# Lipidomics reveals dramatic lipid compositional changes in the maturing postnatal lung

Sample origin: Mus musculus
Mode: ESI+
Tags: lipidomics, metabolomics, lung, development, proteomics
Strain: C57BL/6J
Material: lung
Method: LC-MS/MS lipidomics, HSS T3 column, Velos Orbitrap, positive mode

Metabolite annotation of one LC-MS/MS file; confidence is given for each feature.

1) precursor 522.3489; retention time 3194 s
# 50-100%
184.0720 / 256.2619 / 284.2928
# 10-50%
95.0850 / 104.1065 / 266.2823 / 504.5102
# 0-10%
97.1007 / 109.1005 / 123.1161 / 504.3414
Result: Lipid: LPC 18:1 (C26H52NO7P, [M+H]+).
Peak formulas, by exact mass: m/z 95.0850 C7H11+; m/z 104.1065 C5H14NO+; m/z 109.1005 C8H13+; m/z 123.1161 C9H15+; m/z 184.0720 C5H15NO4P+; m/z 256.2619 C16H34NO+; m/z 266.2823 C18H36N+; m/z 284.2928 C18H38NO+; m/z 504.3414 C26H51NO6P+ loss of H2O

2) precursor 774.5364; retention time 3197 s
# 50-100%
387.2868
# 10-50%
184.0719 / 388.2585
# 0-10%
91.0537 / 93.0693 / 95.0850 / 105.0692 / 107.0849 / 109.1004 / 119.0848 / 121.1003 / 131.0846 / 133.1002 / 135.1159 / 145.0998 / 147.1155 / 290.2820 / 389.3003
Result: Ion formula C45H77NO7P+; adduct and structure open. Class: Glycerophospholipids.
Peak formulas, by exact mass: m/z 91.0537 C7H7+; m/z 93.0693 C7H9+; m/z 95.0850 C7H11+; m/z 105.0692 C8H9+; m/z 107.0849 C8H11+; m/z 109.1004 C8H13+; m/z 119.0848 C9H11+; m/z 121.1003 C9H13+; m/z 131.0846 C10H11+; m/z 133.1002 C10H13+; m/z 135.1159 C10H15+; m/z 145.0998 C11H13+; m/z 184.0719 C5H15NO4P+; m/z 290.2820 C20H36N+; m/z 387.2868 C25H39O3+; m/z 388.2585 C20H39NO4P+

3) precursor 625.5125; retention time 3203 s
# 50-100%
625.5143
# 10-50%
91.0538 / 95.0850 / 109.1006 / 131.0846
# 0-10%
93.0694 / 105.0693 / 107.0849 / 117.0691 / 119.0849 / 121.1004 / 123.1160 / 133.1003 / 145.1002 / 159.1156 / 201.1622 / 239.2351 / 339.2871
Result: Ion C41H69O4+, likely [M+H-H2O]+ of C41H70O5; structure open. Class: Glycerolipids.
Peak formulas, by exact mass: m/z 91.0538 C7H7+; m/z 93.0694 C7H9+; m/z 95.0850 C7H11+; m/z 105.0693 C8H9+; m/z 107.0849 C8H11+; m/z 109.1006 C8H13+; m/z 117.0691 C9H9+; m/z 119.0849 C9H11+; m/z 121.1004 C9H13+; m/z 123.1160 C9H15+; m/z 131.0846 C10H11+; m/z 133.1003 C10H13+; m/z 145.1002 C11H13+; m/z 159.1156 C12H15+; m/z 201.1622 C15H21+; m/z 239.2351 C16H31O+; m/z 339.2871 C21H39O3+; m/z 625.5143 C41H69O4+ (precursor)

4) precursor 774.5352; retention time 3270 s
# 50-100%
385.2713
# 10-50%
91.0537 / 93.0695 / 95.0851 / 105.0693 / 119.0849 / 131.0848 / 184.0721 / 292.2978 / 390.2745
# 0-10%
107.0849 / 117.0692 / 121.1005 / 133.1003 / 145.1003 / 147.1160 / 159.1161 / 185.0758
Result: Ion formula C45H77NO7P+; adduct and structure open. Class: Glycerophospholipids.
Peak formulas, by exact mass: m/z 91.0537 C7H7+; m/z 93.0695 C7H9+; m/z 95.0851 C7H11+; m/z 105.0693 C8H9+; m/z 107.0849 C8H11+; m/z 117.0692 C9H9+; m/z 119.0849 C9H11+; m/z 121.1005 C9H13+; m/z 131.0848 C10H11+; m/z 133.1003 C10H13+; m/z 145.1003 C11H13+; m/z 147.1160 C11H15+; m/z 159.1161 C12H15+; m/z 184.0721 C5H15NO4P+; m/z 292.2978 C20H38N+; m/z 385.2713 C25H37O3+; m/z 390.2745 C20H41NO4P+

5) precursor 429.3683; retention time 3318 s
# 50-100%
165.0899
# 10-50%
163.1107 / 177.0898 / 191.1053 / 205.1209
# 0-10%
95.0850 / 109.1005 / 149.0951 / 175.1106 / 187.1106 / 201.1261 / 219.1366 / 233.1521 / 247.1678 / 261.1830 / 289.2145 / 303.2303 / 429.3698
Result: Ion formula C29H49O2+; adduct and structure open. Class: Prenol lipids.
Peak formulas, by exact mass: m/z 149.0951 C10H13O+; m/z 163.1107 C11H15O+; m/z 165.0899 C10H13O2+; m/z 175.1106 C12H15O+; m/z 177.0898 C11H13O2+; m/z 191.1053 C12H15O2+; m/z 205.1209 C13H17O2+; m/z 219.1366 C14H19O2+; m/z 233.1521 C15H21O2+ loss of C14H28; m/z 429.3698 C29H49O2+ (precursor)

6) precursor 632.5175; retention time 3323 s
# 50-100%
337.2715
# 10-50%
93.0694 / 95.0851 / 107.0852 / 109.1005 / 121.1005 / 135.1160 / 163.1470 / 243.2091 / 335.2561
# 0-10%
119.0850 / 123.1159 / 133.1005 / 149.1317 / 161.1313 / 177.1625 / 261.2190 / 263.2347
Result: Lipid: DG 18:2_18:3 (C39H66O5, [M+NH4]+).
Peak formulas, by exact mass: m/z 93.0694 C7H9+; m/z 95.0851 C7H11+; m/z 107.0852 C8H11+; m/z 109.1005 C8H13+; m/z 119.0850 C9H11+; m/z 121.1005 C9H13+; m/z 123.1159 C9H15+; m/z 133.1005 C10H13+; m/z 135.1160 C10H15+; m/z 149.1317 C11H17+; m/z 161.1313 C12H17+; m/z 163.1470 C12H19+; m/z 177.1625 C13H21+; m/z 243.2091 C18H27+; m/z 261.2190 C18H29O+; m/z 263.2347 C18H31O+; m/z 335.2561 C21H35O3+; m/z 337.2715 C21H37O3+

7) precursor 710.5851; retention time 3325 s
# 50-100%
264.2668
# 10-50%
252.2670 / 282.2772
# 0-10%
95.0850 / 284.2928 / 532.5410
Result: Ion C42H80NO7+, likely [M+H-H2O]+ of C42H81NO8; structure open. Class: Sphingolipids.
Peak formulas, by exact mass: m/z 252.2670 C17H34N+; m/z 264.2668 C18H34N+; m/z 282.2772 C18H36NO+

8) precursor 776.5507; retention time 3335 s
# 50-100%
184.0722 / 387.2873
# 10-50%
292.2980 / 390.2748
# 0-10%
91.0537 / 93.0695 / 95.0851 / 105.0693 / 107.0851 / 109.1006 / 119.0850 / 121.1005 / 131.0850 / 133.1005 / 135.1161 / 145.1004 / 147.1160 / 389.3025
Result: Ion formula C45H79NO7P+; adduct and structure open. Class: Glycerophospholipids.
Peak formulas, by exact mass: m/z 91.0537 C7H7+; m/z 93.0695 C7H9+; m/z 95.0851 C7H11+; m/z 105.0693 C8H9+; m/z 107.0851 C8H11+; m/z 109.1006 C8H13+; m/z 119.0850 C9H11+; m/z 121.1005 C9H13+; m/z 131.0850 C10H11+; m/z 133.1005 C10H13+; m/z 135.1161 C10H15+; m/z 145.1004 C11H13+; m/z 184.0722 C5H15NO4P+; m/z 292.2980 C20H38N+; m/z 387.2873 C25H39O3+; m/z 389.3025 C25H41O3+; m/z 390.2748 C20H41NO4P+

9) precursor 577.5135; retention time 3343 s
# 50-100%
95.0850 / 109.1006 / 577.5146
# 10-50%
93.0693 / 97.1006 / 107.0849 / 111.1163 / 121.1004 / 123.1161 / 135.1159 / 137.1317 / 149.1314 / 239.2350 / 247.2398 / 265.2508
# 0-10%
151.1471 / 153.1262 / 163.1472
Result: Ion formula C37H69O4+; adduct and structure open. Class: Glycerolipids.
Peak formulas, by exact mass: m/z 93.0693 C7H9+; m/z 95.0850 C7H11+; m/z 97.1006 C7H13+; m/z 107.0849 C8H11+; m/z 109.1006 C8H13+; m/z 111.1163 C8H15+; m/z 121.1004 C9H13+; m/z 123.1161 C9H15+; m/z 135.1159 C10H15+; m/z 137.1317 C10H17+; m/z 149.1314 C11H17+; m/z 151.1471 C11H19+; m/z 153.1262 C10H17O+; m/z 163.1472 C12H19+; m/z 239.2350 C16H31O+; m/z 247.2398 C18H31+; m/z 265.2508 C18H33O+; m/z 577.5146 C37H69O4+ (precursor)

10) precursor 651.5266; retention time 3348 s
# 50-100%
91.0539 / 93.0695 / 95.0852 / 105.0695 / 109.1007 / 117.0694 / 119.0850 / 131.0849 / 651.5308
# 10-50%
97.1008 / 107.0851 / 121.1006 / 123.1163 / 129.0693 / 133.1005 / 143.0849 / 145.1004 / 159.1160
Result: Ion C43H71O4+, likely [M+H-H2O]+ of C43H72O5; structure open. Class: Glycerolipids.
Peak formulas, by exact mass: m/z 91.0539 C7H7+; m/z 93.0695 C7H9+; m/z 95.0852 C7H11+; m/z 97.1008 C7H13+; m/z 105.0695 C8H9+; m/z 107.0851 C8H11+; m/z 109.1007 C8H13+; m/z 117.0694 C9H9+; m/z 119.0850 C9H11+; m/z 121.1006 C9H13+; m/z 123.1163 C9H15+; m/z 129.0693 C10H9+; m/z 131.0849 C10H11+; m/z 133.1005 C10H13+; m/z 143.0849 C11H11+; m/z 145.1004 C11H13+; m/z 159.1160 C12H15+; m/z 651.5308 C43H71O4+ (precursor)

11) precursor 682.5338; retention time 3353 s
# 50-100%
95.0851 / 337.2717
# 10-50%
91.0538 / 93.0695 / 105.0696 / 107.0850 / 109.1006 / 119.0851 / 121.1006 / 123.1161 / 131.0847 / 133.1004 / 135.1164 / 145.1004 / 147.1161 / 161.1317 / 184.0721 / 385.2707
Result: Tentative composition C43H72NO5+.
Peak formulas, by exact mass: m/z 91.0538 C7H7+; m/z 93.0695 C7H9+; m/z 95.0851 C7H11+; m/z 105.0696 C8H9+; m/z 107.0850 C8H11+; m/z 109.1006 C8H13+; m/z 119.0851 C9H11+; m/z 121.1006 C9H13+; m/z 123.1161 C9H15+; m/z 131.0847 C10H11+; m/z 133.1004 C10H13+; m/z 135.1164 C10H15+; m/z 145.1004 C11H13+; m/z 147.1161 C11H15+; m/z 161.1317 C12H17+; m/z 184.0721 C9H12O4+•; m/z 337.2717 C21H37O3+; m/z 385.2707 C25H37O3+

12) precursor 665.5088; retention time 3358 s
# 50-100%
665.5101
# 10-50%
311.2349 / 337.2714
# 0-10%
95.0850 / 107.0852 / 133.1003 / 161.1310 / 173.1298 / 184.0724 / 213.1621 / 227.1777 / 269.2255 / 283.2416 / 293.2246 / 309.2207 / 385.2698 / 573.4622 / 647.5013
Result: Tentative composition C43H69O5+.
Peak formulas, by exact mass: m/z 95.0850 C7H11+; m/z 107.0852 C8H11+; m/z 133.1003 C10H13+; m/z 161.1310 C12H17+; m/z 184.0724 C9H12O4+•; m/z 213.1621 C16H21+; m/z 227.1777 C17H23+; m/z 269.2255 C20H29+; m/z 283.2416 C21H31+; m/z 293.2246 C22H29+; m/z 309.2207 C22H29O+; m/z 311.2349 C22H31O+; m/z 337.2714 C21H37O3+; m/z 385.2698 C25H37O3+; m/z 573.4622 C40H61O2+ loss of C3H8O3; m/z 647.5013 C43H67O4+ loss of H2O; m/z 665.5101 C43H69O5+ (precursor)

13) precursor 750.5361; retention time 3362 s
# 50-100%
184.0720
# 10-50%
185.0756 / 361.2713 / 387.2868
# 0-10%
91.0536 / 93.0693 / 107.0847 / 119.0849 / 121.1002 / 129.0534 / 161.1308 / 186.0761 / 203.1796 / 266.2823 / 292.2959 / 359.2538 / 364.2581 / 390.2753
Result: Ion formula C43H77NO7P+; adduct and structure open. Class: Glycerophospholipids.
Peak formulas, by exact mass: m/z 184.0720 C5H15NO4P+; m/z 361.2713 C23H37O3+; m/z 364.2581 C18H39NO4P+; m/z 387.2868 C25H39O3+

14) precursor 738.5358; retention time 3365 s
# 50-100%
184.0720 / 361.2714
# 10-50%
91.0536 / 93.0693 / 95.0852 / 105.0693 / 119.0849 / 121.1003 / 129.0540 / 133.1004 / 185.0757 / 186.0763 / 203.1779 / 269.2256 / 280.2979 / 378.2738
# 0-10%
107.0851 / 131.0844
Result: Lipid: PC O-34:5 (C42H76NO7P, [M+H]+).
Peak formulas, by exact mass: m/z 91.0536 C7H7+; m/z 93.0693 C7H9+; m/z 95.0852 C7H11+; m/z 105.0693 C8H9+; m/z 107.0851 C8H11+; m/z 119.0849 C9H11+; m/z 121.1003 C9H13+; m/z 129.0540 C6H9O3+; m/z 131.0844 C10H11+; m/z 133.1004 C10H13+; m/z 184.0720 C5H15NO4P+; m/z 203.1779 C15H23+; m/z 269.2256 C20H29+; m/z 280.2979 C19H38N+; m/z 361.2714 C23H37O3+; m/z 378.2738 C19H41NO4P+

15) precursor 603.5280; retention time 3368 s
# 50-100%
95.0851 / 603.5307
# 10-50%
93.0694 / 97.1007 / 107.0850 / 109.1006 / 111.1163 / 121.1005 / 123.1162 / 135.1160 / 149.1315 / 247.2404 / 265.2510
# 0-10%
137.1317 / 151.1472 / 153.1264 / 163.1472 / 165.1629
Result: Ion C39H71O4+, likely [M+H-H2O]+ of C39H72O5; structure open. Class: Glycerolipids.
Peak formulas, by exact mass: m/z 93.0694 C7H9+; m/z 95.0851 C7H11+; m/z 97.1007 C7H13+; m/z 107.0850 C8H11+; m/z 109.1006 C8H13+; m/z 111.1163 C8H15+; m/z 121.1005 C9H13+; m/z 123.1162 C9H15+; m/z 135.1160 C10H15+; m/z 137.1317 C10H17+; m/z 149.1315 C11H17+; m/z 151.1472 C11H19+; m/z 153.1264 C10H17O+; m/z 163.1472 C12H19+; m/z 165.1629 C12H21+; m/z 247.2404 C18H31+; m/z 265.2510 C18H33O+; m/z 603.5307 C39H71O4+ (precursor)

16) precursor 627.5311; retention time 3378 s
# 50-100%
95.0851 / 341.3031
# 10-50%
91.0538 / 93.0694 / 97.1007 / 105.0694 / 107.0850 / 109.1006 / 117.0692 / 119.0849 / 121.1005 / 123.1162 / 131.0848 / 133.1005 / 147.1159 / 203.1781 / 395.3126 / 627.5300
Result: Ion C41H71O4+, likely [M+H-H2O]+ of C41H72O5; structure open. Class: Glycerolipids.
Peak formulas, by exact mass: m/z 91.0538 C7H7+; m/z 93.0694 C7H9+; m/z 95.0851 C7H11+; m/z 97.1007 C7H13+; m/z 105.0694 C8H9+; m/z 107.0850 C8H11+; m/z 109.1006 C8H13+; m/z 117.0692 C9H9+; m/z 119.0849 C9H11+; m/z 121.1005 C9H13+; m/z 123.1162 C9H15+; m/z 131.0848 C10H11+; m/z 133.1005 C10H13+; m/z 147.1159 C11H15+; m/z 203.1781 C15H23+; m/z 341.3031 C21H41O3+; m/z 395.3126 C24H43O4+; m/z 627.5300 C41H71O4+ (precursor)

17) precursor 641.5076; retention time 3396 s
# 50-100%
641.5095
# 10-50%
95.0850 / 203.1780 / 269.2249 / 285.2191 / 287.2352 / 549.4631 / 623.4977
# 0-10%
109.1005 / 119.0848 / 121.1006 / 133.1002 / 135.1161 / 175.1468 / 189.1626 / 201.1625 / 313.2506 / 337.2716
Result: Ion C41H69O5+, likely [M+H]+ of C41H68O5; structure open.
Peak formulas, by exact mass: m/z 95.0850 C7H11+; m/z 109.1005 C8H13+; m/z 119.0848 C9H11+; m/z 121.1006 C9H13+; m/z 133.1002 C10H13+; m/z 135.1161 C10H15+; m/z 175.1468 C13H19+; m/z 189.1626 C14H21+; m/z 201.1625 C15H21+; m/z 203.1780 C15H23+; m/z 269.2249 C20H29+; m/z 285.2191 C20H29O+; m/z 287.2352 C20H31O+; m/z 313.2506 C22H33O+; m/z 337.2716 C21H37O3+; m/z 549.4631 C38H61O2+ loss of C3H8O3; m/z 623.4977 C41H67O4+ loss of H2O; m/z 641.5095 C41H69O5+ (precursor)

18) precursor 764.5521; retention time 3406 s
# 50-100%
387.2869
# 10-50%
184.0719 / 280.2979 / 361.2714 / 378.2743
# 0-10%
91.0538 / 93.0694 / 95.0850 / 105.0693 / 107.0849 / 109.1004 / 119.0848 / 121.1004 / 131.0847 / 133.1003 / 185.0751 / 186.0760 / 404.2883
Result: Ion formula C44H79NO7P+; adduct and structure open. Class: Glycerophospholipids.
Peak formulas, by exact mass: m/z 91.0538 C7H7+; m/z 93.0694 C7H9+; m/z 95.0850 C7H11+; m/z 105.0693 C8H9+; m/z 107.0849 C8H11+; m/z 109.1004 C8H13+; m/z 119.0848 C9H11+; m/z 121.1004 C9H13+; m/z 131.0847 C10H11+; m/z 133.1003 C10H13+; m/z 184.0719 C5H15NO4P+; m/z 280.2979 C19H38N+; m/z 361.2714 C23H37O3+; m/z 378.2743 C19H41NO4P+; m/z 387.2869 C25H39O3+; m/z 404.2883 C21H43NO4P+

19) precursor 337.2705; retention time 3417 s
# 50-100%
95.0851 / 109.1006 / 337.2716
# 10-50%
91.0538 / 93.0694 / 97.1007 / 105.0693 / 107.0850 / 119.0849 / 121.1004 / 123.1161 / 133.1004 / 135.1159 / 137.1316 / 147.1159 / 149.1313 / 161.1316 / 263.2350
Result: Ion formula C21H37O3+; adduct and structure open.
Peak formulas, by exact mass: m/z 91.0538 C7H7+; m/z 93.0694 C7H9+; m/z 95.0851 C7H11+; m/z 97.1007 C7H13+; m/z 105.0693 C8H9+; m/z 107.0850 C8H11+; m/z 109.1006 C8H13+; m/z 119.0849 C9H11+; m/z 121.1004 C9H13+; m/z 123.1161 C9H15+; m/z 133.1004 C10H13+; m/z 135.1159 C10H15+; m/z 137.1316 C10H17+; m/z 147.1159 C11H15+ loss of C10H22O3; m/z 149.1313 C11H17+ loss of C10H20O3; m/z 161.1316 C12H17+ loss of C9H20O3; m/z 263.2350 C18H31O+ loss of C3H6O2; m/z 337.2716 C21H37O3+ (precursor)

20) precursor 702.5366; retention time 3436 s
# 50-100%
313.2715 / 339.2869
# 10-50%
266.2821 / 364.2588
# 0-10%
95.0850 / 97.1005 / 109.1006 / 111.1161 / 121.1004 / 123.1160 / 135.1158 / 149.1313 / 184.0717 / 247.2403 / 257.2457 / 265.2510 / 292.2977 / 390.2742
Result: Ion formula C39H77NO7P+; adduct and structure open. Class: Glycerophospholipids.
Peak formulas, by exact mass: m/z 95.0850 C7H11+; m/z 97.1005 C7H13+; m/z 109.1006 C8H13+; m/z 135.1158 C10H15+; m/z 266.2821 C18H36N+; m/z 292.2977 C20H38N+; m/z 313.2715 C19H37O3+; m/z 339.2869 C21H39O3+; m/z 364.2588 C18H39NO4P+; m/z 390.2742 C20H41NO4P+

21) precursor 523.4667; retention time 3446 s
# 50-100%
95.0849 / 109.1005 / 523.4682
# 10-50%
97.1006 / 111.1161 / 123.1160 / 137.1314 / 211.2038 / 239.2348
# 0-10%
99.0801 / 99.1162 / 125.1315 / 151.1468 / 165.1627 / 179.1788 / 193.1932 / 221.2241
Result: Ion formula C33H63O4+; adduct and structure open. Class: Glycerolipids.
Peak formulas, by exact mass: m/z 95.0849 C7H11+; m/z 97.1006 C7H13+; m/z 109.1005 C8H13+; m/z 111.1161 C8H15+; m/z 123.1160 C9H15+; m/z 137.1314 C10H17+; m/z 151.1468 C11H19+; m/z 193.1932 C14H25+; m/z 211.2038 C14H27O+; m/z 239.2348 C16H31O+; m/z 523.4682 C33H63O4+ (precursor)

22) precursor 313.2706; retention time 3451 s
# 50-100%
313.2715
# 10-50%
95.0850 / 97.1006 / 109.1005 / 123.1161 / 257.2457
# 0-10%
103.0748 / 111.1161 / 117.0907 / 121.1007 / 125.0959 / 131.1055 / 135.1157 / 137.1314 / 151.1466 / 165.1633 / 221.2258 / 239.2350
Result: Ion formula C19H37O3+; adduct and structure open. Class: Glycerolipids.
Peak formulas, by exact mass: m/z 95.0850 C7H11+; m/z 97.1006 C7H13+; m/z 103.0748 C5H11O2+; m/z 109.1005 C8H13+; m/z 111.1161 C8H15+; m/z 117.0907 C6H13O2+ loss of C13H24O; m/z 123.1161 C9H15+ loss of C10H22O3; m/z 131.1055 C7H15O2+ loss of C12H22O; m/z 137.1314 C10H17+ loss of C9H20O3; m/z 239.2350 C16H31O+ loss of C3H6O2; m/z 257.2457 C16H33O2+ loss of C3H4O; m/z 313.2715 C19H37O3+ (precursor)

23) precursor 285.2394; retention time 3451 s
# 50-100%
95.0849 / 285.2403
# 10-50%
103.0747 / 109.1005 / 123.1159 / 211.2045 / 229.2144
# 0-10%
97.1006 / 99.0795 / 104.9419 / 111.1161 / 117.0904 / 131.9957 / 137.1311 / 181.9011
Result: Ion formula C17H33O3+; adduct and structure open. Class: Glycerolipids.
Peak formulas, by exact mass: m/z 95.0849 C7H11+ loss of C10H22O3; m/z 97.1006 C7H13+ loss of C10H20O3; m/z 103.0747 C5H11O2+ loss of C12H22O; m/z 109.1005 C8H13+ loss of C9H20O3; m/z 111.1161 C8H15+ loss of C9H18O3; m/z 117.0904 C6H13O2+ loss of C11H20O; m/z 123.1159 C9H15+ loss of C8H18O3; m/z 137.1311 C10H17+ loss of C7H16O3; m/z 211.2045 C14H27O+ loss of C3H6O2; m/z 229.2144 C14H29O2+ loss of C3H4O; m/z 285.2403 C17H33O3+ (precursor)

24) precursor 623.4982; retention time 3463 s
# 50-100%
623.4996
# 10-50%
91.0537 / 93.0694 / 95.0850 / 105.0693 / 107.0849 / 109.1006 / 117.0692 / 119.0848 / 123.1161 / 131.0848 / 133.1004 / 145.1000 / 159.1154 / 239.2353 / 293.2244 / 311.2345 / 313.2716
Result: Ion C41H67O4+, likely [M+H-H2O]+ of C41H68O5; structure open. Class: Glycerolipids.
Peak formulas, by exact mass: m/z 91.0537 C7H7+; m/z 93.0694 C7H9+; m/z 95.0850 C7H11+; m/z 105.0693 C8H9+; m/z 107.0849 C8H11+; m/z 109.1006 C8H13+; m/z 117.0692 C9H9+; m/z 119.0848 C9H11+; m/z 123.1161 C9H15+; m/z 131.0848 C10H11+; m/z 133.1004 C10H13+; m/z 145.1000 C11H13+; m/z 159.1154 C12H15+; m/z 239.2353 C16H31O+; m/z 293.2244 C22H29+; m/z 311.2345 C22H31O+; m/z 313.2716 C19H37O3+; m/z 623.4996 C41H67O4+ (precursor)

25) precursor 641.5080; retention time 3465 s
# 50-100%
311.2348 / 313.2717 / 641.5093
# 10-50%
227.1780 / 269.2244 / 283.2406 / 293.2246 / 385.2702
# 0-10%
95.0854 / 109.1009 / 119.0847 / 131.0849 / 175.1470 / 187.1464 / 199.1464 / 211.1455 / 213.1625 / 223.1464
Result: Tentative composition C41H69O5+.
Peak formulas, by exact mass: m/z 95.0854 C7H11+; m/z 109.1009 C8H13+; m/z 119.0847 C9H11+; m/z 131.0849 C10H11+; m/z 175.1470 C13H19+; m/z 187.1464 C14H19+; m/z 199.1464 C15H19+; m/z 213.1625 C16H21+; m/z 223.1464 C17H19+; m/z 227.1780 C17H23+; m/z 269.2244 C20H29+; m/z 283.2406 C21H31+; m/z 293.2246 C22H29+; m/z 311.2348 C22H31O+; m/z 313.2717 C19H37O3+; m/z 385.2702 C25H37O3+; m/z 641.5093 C41H69O5+ (precursor)

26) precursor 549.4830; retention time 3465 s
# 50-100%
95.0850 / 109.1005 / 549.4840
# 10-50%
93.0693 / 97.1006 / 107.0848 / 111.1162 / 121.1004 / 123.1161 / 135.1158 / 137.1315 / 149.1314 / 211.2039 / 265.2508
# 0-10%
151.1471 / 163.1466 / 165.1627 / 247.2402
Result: Ion formula C35H65O4+; adduct and structure open. Class: Glycerolipids.
Peak formulas, by exact mass: m/z 93.0693 C7H9+; m/z 95.0850 C7H11+; m/z 97.1006 C7H13+; m/z 107.0848 C8H11+; m/z 109.1005 C8H13+; m/z 111.1162 C8H15+; m/z 121.1004 C9H13+; m/z 123.1161 C9H15+; m/z 135.1158 C10H15+; m/z 137.1315 C10H17+; m/z 149.1314 C11H17+; m/z 151.1471 C11H19+; m/z 163.1466 C12H19+; m/z 211.2039 C14H27O+; m/z 247.2402 C18H31+; m/z 265.2508 C18H33O+; m/z 549.4840 C35H65O4+ (precursor)

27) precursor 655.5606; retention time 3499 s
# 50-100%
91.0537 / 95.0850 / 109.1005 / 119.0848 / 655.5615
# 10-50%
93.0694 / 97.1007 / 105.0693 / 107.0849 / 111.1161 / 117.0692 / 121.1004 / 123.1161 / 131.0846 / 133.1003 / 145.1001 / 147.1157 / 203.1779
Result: Ion C43H75O4+, likely [M+H-H2O]+ of C43H76O5; structure open. Class: Glycerolipids.
Peak formulas, by exact mass: m/z 91.0537 C7H7+; m/z 93.0694 C7H9+; m/z 95.0850 C7H11+; m/z 97.1007 C7H13+; m/z 105.0693 C8H9+; m/z 107.0849 C8H11+; m/z 109.1005 C8H13+; m/z 111.1161 C8H15+; m/z 117.0692 C9H9+; m/z 119.0848 C9H11+; m/z 121.1004 C9H13+; m/z 123.1161 C9H15+; m/z 131.0846 C10H11+; m/z 133.1003 C10H13+; m/z 145.1001 C11H13+; m/z 147.1157 C11H15+; m/z 203.1779 C15H23+; m/z 655.5615 C43H75O4+ (precursor)

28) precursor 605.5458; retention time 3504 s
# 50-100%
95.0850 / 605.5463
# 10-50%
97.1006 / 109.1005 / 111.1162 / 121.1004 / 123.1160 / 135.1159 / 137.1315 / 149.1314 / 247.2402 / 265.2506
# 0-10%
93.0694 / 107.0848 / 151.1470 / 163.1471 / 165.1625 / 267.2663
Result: Ion formula C39H73O4+; adduct and structure open. Class: Glycerolipids.
Peak formulas, by exact mass: m/z 93.0694 C7H9+; m/z 95.0850 C7H11+; m/z 97.1006 C7H13+; m/z 107.0848 C8H11+; m/z 109.1005 C8H13+; m/z 111.1162 C8H15+; m/z 121.1004 C9H13+; m/z 123.1160 C9H15+; m/z 135.1159 C10H15+; m/z 137.1315 C10H17+; m/z 149.1314 C11H17+; m/z 151.1470 C11H19+; m/z 163.1471 C12H19+; m/z 165.1625 C12H21+; m/z 247.2402 C18H31+; m/z 265.2506 C18H33O+; m/z 267.2663 C18H35O+; m/z 605.5463 C39H73O4+ (precursor)

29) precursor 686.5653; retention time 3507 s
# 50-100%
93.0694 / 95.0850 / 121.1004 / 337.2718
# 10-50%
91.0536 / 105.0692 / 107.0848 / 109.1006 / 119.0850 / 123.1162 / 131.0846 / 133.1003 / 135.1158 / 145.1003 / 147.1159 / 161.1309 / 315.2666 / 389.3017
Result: Ion C43H76NO5+, likely [M+NH4]+ of C43H72O5; structure open. Class: Glycerolipids.
Peak formulas, by exact mass: m/z 91.0536 C7H7+; m/z 93.0694 C7H9+; m/z 95.0850 C7H11+; m/z 105.0692 C8H9+; m/z 107.0848 C8H11+; m/z 109.1006 C8H13+; m/z 119.0850 C9H11+; m/z 121.1004 C9H13+; m/z 123.1162 C9H15+; m/z 131.0846 C10H11+; m/z 133.1003 C10H13+; m/z 135.1158 C10H15+; m/z 145.1003 C11H13+; m/z 147.1159 C11H15+; m/z 161.1309 C12H17+; m/z 315.2666 C22H35O+; m/z 337.2718 C21H37O3+; m/z 389.3017 C25H41O3+
